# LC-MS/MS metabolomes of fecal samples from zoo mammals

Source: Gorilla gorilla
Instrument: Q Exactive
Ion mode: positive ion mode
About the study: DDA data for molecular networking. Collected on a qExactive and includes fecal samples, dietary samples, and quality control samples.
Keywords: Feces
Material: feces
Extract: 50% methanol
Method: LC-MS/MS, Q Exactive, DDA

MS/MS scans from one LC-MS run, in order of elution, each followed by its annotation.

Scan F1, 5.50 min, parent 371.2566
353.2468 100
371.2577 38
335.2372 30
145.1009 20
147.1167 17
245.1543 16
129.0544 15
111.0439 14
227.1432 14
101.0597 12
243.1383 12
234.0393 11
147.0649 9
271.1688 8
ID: Ion formula C24H35O3+; adduct and structure open. Confidence 1.00.
Assigned peaks: 101.0597: C5H9O2+; 111.0439: C6H7O2+; 129.0544: C6H9O3+; 145.1009: C11H13+; 147.1167: C11H15+; 227.1432: C16H19O+; 243.1383: C16H19O2+; 245.1543: C16H21O2+; 271.1688: C18H23O2+; 335.2372: C24H31O+ loss of 2 H2O; 353.2468: C24H33O2+ loss of H2O; 371.2577: C24H35O3+ precursor

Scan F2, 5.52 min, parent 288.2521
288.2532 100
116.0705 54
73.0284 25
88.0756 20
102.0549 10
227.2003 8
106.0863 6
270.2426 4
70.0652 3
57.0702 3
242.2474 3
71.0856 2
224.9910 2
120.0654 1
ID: C16H34NO3+; most likely C16H33NO3 as [M+H]+. No structure assigned. Likely class: Carboxylic acids and derivatives. Confidence 0.86.
Assigned peaks: 57.0702: C4H9+; 70.0652: C4H8N+; 71.0856: C5H11+; 73.0284: C3H5O2+; 88.0756: C4H10NO+; 102.0549: C4H8NO2+; 106.0863: C4H12NO2+; 116.0705: C5H10NO2+; 227.2003: C14H27O2+ loss of C2H7NO; 242.2474: C15H32NO+ loss of CH2O2; 270.2426: C16H32NO2+ loss of H2O; 288.2532: C16H34NO3+ precursor

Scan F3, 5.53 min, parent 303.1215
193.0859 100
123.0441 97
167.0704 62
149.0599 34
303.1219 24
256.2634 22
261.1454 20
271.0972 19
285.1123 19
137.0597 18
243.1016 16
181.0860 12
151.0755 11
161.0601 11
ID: Ion formula C17H19O5+; adduct and structure open. Confidence 1.00.
Assigned peaks: 123.0441: C7H7O2+; 137.0597: C8H9O2+; 149.0599: C9H9O2+; 151.0755: C9H11O2+; 161.0601: C10H9O2+; 167.0704: C9H11O3+; 181.0860: C10H13O3+; 193.0859: C11H13O3+; 243.1016: C15H15O3+ loss of C2H4O2; 271.0972: C16H15O4+ loss of CH4O; 285.1123: C17H17O4+ loss of H2O; 303.1219: C17H19O5+ precursor

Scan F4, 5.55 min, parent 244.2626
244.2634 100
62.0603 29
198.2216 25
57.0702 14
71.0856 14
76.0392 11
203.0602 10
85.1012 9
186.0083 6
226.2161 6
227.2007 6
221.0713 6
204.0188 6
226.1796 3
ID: C15H34NO+; most likely C15H33NO as [M+H]+. No structure assigned. Confidence 0.98.
Assigned peaks: 57.0702: C4H9+; 62.0603: C2H8NO+; 71.0856: C5H11+; 85.1012: C6H13+; 198.2216: C13H28N+ loss of C2H6O; 244.2634: C15H34NO+ precursor
Chance of each structure for C15H33NO [M+H]+: 0.49 2-(tridecan-2-ylamino)ethanol, CCCCCCCCCCCC(C)NCCO; 0.04 2-tridecoxyethanamine, CCCCCCCCCCCCCOCCN; 0.03 1-(tridecan-2-ylamino)ethanol, CCCCCCCCCCCC(C)NC(C)O; 0.44 other

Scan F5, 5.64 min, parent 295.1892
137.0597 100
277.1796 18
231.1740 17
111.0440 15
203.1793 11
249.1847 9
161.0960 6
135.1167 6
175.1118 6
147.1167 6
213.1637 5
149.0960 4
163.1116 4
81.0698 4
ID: Ion formula C17H27O4+; adduct and structure open. Confidence 0.99.
Assigned peaks: 81.0698: C6H9+; 111.0440: C6H7O2+; 135.1167: C10H15+; 137.0597: C8H9O2+; 147.1167: C11H15+; 149.0960: C10H13O+; 161.0960: C11H13O+; 163.1116: C11H15O+; 175.1118: C12H15O+; 203.1793: C15H23+ loss of C2H4O4; 213.1637: C16H21+ loss of CH6O4; 231.1740: C16H23O+ loss of CH2O2 + H2O; 249.1847: C16H25O2+ loss of CH2O2; 277.1796: C17H25O3+ loss of H2O
